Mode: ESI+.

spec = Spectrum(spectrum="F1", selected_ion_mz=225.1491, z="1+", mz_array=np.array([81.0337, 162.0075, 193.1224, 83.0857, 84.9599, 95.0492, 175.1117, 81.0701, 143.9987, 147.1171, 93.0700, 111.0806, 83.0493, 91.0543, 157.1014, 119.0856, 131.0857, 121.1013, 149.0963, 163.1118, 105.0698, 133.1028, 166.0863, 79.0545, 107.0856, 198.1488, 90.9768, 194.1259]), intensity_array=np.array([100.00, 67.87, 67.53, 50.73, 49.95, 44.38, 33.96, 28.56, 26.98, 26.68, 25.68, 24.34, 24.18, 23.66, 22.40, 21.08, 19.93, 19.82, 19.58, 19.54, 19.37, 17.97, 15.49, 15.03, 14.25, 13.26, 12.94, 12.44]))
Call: Likely formula C13H20O3 ([M+H]+, ion C13H21O3+). Confidence 0.98. Observed at 189 s.
Chance of each structure for C13H20O3 [M+H]+: methyl 8-(furan-2-yl)octanoate, COC(=O)CCCCCCCc1ccco1 (0.35); other (0.65)

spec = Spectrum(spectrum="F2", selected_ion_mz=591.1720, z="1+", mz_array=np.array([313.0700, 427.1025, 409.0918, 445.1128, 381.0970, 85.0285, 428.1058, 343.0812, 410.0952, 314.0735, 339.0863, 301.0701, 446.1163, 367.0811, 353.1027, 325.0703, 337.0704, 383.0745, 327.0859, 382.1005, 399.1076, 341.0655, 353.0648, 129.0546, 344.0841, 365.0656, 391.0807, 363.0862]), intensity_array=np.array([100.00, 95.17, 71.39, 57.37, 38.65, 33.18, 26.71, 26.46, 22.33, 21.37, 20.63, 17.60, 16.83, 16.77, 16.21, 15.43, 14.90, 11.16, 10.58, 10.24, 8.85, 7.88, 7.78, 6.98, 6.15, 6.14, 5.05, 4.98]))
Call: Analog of Cassiaoccidentalin A (CC1OC(c2c(O)cc3oc(-c4ccc(O)cc4)cc(=O)c3c2O)C(OC2OC(C)C(O)C(O)C2O)C(=O)C1O); mass difference +30.0106, +CH2O. So [M+H]+ of C28H30O14. The scaffold is a hypothesis. Observed at 189 s.

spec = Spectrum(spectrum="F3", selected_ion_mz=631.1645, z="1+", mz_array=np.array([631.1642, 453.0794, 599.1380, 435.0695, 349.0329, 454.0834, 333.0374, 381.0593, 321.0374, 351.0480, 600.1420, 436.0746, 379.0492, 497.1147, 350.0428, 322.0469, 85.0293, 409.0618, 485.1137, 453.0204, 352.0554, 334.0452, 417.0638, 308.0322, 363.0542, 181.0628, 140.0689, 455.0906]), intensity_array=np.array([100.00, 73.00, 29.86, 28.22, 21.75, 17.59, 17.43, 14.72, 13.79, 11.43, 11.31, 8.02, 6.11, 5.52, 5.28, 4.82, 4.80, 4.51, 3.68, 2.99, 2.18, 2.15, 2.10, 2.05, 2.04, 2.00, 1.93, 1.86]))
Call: Likely formula C28H32O15 ([M+Na]+, ion C28H32NaO15+). Confidence 0.98. Observed at 190 s.

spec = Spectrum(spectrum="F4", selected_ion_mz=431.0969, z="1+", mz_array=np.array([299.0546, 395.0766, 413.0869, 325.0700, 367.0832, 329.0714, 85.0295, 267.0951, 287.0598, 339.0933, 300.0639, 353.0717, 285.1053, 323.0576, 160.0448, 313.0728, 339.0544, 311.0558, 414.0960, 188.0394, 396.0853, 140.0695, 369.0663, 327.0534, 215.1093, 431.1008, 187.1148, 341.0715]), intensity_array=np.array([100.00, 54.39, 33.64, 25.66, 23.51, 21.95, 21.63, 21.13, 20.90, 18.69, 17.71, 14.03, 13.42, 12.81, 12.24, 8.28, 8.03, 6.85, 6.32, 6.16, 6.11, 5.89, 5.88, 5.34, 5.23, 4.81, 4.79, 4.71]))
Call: Composition C21H19O10+; not identified further. Likely class: Flavonoids. Possibly formed in the source. Confidence 0.99. Observed at 191 s.

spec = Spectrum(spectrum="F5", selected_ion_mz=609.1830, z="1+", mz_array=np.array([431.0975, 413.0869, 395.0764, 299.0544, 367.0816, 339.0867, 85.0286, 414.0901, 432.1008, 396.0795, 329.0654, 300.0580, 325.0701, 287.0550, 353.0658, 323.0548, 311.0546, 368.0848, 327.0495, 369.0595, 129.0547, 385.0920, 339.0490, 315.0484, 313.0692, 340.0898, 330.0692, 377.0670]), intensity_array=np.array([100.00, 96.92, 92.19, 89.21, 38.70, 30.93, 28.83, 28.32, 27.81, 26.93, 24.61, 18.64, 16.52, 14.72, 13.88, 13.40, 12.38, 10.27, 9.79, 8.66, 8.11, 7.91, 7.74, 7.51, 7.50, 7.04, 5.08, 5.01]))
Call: Likely formula C28H32O15 ([M+H]+, ion C28H33O15+). Confidence 0.99. Observed at 192 s.

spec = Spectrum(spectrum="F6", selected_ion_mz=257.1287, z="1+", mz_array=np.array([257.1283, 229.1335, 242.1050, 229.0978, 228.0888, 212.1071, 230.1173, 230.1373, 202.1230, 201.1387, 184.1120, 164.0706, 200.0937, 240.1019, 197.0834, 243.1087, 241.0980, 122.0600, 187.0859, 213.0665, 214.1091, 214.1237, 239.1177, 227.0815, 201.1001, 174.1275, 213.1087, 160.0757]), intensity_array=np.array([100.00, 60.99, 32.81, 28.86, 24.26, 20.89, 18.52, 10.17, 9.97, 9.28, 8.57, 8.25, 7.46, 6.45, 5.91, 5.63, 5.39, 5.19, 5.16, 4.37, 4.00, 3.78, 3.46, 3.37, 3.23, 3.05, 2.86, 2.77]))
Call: Composition C15H17N2O2+; not identified further. Confidence 1.00. Observed at 194 s.

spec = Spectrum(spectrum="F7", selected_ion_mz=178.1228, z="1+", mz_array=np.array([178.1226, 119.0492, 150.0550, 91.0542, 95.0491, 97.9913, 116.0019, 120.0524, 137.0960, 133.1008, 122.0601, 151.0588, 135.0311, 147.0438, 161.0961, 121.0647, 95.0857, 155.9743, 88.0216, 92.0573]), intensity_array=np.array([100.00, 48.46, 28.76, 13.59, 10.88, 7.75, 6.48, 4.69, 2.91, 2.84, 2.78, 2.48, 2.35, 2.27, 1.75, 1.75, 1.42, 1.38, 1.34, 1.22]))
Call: Composition C11H16NO+; not identified further. Confidence 0.96. Observed at 199 s.

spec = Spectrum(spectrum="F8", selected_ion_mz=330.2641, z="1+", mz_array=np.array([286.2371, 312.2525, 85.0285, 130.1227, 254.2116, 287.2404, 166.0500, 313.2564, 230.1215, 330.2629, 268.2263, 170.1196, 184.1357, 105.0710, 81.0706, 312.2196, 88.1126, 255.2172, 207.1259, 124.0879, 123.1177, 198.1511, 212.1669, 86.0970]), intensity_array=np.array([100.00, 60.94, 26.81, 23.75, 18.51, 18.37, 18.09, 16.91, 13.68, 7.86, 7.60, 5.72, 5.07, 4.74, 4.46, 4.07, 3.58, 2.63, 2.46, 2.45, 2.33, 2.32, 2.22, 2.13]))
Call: Composition C18H36NO4+; not identified further. Confidence 0.99. Observed at 200 s.

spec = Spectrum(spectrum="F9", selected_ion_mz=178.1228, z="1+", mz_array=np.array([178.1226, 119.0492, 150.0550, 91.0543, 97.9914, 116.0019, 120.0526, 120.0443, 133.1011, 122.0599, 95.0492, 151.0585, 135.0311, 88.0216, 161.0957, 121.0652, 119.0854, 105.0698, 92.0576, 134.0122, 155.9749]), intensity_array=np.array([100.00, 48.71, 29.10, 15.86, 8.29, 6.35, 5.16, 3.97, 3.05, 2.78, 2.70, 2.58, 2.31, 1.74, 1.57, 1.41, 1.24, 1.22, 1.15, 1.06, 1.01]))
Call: Composition C11H16NO+; not identified further. Confidence 0.96. Observed at 204 s.

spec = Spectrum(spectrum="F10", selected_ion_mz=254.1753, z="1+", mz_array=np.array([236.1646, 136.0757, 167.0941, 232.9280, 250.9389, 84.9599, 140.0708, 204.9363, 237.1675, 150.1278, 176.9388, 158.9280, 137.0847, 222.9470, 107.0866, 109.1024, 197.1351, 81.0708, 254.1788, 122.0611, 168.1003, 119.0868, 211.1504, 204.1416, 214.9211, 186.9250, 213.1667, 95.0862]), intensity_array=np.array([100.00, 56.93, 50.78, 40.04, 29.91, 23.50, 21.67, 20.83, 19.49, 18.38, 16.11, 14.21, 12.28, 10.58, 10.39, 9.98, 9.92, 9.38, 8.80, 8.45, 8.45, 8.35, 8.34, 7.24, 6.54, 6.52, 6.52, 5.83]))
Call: Composition C14H24NO3+; not identified further. This ion alone may not settle the call. Confidence 0.94. Observed at 209 s.

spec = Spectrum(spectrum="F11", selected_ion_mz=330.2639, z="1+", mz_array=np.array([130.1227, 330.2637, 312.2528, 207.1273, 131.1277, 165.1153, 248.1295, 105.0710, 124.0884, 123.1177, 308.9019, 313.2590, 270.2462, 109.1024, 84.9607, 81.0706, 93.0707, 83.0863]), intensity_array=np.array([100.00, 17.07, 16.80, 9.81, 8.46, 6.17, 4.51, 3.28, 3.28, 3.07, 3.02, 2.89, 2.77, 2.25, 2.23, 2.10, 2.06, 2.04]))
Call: Composition C18H36NO4+; not identified further. Confidence 0.99. Observed at 214 s.

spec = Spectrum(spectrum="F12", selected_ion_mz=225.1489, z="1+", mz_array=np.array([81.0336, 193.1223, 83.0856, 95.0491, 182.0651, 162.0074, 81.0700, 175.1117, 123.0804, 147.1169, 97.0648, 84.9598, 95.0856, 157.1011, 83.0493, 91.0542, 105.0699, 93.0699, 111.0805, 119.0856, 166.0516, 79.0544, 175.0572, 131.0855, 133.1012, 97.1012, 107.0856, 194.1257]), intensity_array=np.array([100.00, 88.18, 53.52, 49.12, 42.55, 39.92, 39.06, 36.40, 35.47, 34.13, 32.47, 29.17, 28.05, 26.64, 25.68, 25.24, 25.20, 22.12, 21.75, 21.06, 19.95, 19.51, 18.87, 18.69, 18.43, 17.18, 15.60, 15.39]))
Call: Likely formula C13H20O3 ([M+H]+, ion C13H21O3+). Confidence 0.98. Observed at 218 s.
Chance of each structure for C13H20O3 [M+H]+: methyl 8-(furan-2-yl)octanoate, COC(=O)CCCCCCCc1ccco1 (0.35); other (0.65)

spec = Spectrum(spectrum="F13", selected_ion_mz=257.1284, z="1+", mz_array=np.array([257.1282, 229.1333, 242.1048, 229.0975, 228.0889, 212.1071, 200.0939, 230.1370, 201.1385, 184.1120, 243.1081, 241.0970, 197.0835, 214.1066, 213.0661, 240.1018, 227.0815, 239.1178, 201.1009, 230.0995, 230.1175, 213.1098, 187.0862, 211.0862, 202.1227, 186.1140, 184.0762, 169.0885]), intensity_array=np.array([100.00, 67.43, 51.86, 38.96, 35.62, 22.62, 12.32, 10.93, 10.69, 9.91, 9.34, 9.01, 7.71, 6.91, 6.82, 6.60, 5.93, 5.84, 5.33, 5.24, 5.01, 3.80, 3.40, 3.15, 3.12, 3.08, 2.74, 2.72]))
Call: Composition C15H17N2O2+; not identified further. Confidence 1.00. Observed at 219 s.

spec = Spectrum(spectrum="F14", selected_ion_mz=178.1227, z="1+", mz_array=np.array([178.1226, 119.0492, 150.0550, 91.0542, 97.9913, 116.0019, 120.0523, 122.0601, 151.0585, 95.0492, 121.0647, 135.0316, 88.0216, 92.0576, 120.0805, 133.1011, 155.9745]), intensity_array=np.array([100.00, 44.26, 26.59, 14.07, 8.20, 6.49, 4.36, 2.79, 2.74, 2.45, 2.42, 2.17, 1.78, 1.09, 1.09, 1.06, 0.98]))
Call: Composition C11H16NO+; not identified further. Confidence 0.96. Observed at 220 s.

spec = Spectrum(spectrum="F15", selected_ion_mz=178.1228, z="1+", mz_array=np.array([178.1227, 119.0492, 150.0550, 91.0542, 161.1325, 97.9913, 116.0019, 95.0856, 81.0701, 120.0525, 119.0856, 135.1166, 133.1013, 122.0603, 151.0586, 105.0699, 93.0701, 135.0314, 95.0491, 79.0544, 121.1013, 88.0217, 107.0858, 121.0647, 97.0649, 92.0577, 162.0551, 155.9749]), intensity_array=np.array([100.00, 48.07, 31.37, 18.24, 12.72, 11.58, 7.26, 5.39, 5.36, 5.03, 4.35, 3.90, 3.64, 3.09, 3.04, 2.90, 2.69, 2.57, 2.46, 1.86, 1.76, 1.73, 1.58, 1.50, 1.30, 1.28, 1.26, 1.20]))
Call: Composition C11H16NO+; not identified further. Confidence 0.99. Observed at 226 s.

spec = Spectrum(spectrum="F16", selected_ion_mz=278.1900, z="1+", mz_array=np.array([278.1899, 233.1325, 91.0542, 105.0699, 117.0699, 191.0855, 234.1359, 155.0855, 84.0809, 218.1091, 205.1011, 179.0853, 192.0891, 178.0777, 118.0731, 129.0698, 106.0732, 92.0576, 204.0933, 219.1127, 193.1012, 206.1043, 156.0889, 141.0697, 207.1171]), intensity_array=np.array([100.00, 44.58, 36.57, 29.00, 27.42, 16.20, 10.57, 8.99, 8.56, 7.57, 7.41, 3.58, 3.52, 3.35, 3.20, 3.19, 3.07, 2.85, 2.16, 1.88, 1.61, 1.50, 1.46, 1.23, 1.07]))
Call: Level 2: Amitriptyline | C20H23N | [M+H]+ | CN(C)CCC=C1c2ccccc2CCc2ccccc21 No standard was run, so an isomer is possible. (Benzenoids / Dibenzocycloheptenes). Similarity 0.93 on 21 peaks. Observed at 227 s.

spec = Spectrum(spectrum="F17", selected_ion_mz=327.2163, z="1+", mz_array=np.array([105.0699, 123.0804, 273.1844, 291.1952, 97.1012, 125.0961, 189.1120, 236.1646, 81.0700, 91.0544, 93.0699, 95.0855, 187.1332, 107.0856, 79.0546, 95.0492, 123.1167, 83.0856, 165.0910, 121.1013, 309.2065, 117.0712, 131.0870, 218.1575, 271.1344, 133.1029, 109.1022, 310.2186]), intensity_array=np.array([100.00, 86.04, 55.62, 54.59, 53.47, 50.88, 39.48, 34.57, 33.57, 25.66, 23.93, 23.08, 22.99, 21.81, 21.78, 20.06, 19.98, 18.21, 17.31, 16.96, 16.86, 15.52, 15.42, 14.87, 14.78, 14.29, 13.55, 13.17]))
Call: Precursor ion composition C18H31O5+; no structure assigned. Observed at 229 s.

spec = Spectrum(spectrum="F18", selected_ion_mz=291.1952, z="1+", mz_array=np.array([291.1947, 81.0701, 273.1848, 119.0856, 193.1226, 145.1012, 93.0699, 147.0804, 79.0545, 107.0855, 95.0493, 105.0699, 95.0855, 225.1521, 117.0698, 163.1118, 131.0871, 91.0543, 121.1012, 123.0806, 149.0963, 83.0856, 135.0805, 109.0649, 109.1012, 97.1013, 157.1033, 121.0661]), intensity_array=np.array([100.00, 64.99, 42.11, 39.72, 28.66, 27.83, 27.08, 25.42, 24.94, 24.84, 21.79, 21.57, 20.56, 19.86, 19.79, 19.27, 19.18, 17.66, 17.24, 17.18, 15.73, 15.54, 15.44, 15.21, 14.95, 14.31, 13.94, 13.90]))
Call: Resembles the [M+H-H2O]+ spectrum of FA 18:3;O2 (m/z 293.2111); the precursor differs by -H2. Ion formula C18H27O3+. The formula is firmer than the structure. Observed at 234 s.

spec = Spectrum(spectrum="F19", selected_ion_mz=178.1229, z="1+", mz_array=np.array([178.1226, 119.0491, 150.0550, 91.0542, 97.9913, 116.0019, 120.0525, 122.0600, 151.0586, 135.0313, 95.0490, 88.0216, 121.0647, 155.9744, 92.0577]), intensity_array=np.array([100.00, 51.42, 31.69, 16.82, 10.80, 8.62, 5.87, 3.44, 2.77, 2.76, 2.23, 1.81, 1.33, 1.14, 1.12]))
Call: Composition C11H16NO+; not identified further. Confidence 0.96. Observed at 238 s.

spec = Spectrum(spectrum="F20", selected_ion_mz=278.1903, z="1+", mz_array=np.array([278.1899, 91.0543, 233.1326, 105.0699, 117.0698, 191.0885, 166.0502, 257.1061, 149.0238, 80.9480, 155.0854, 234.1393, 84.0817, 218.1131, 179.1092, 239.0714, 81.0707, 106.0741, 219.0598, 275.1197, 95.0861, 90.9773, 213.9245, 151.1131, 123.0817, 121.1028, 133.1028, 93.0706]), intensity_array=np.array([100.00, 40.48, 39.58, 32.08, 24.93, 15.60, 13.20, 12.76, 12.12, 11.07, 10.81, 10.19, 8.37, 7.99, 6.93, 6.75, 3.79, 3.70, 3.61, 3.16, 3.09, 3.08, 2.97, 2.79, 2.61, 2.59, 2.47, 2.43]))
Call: Composition C20H24N+; not identified further. Likely class: Dibenzocycloheptenes. Confidence 1.00. Observed at 239 s.

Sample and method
Sample origin: Zea mays with Bacillus subtilis
Acquired on: Q-Exactive
Preparation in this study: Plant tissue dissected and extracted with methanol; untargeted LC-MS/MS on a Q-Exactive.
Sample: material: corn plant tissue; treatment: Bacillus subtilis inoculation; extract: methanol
Study: Corn-Bacillus Interaction V
Accession: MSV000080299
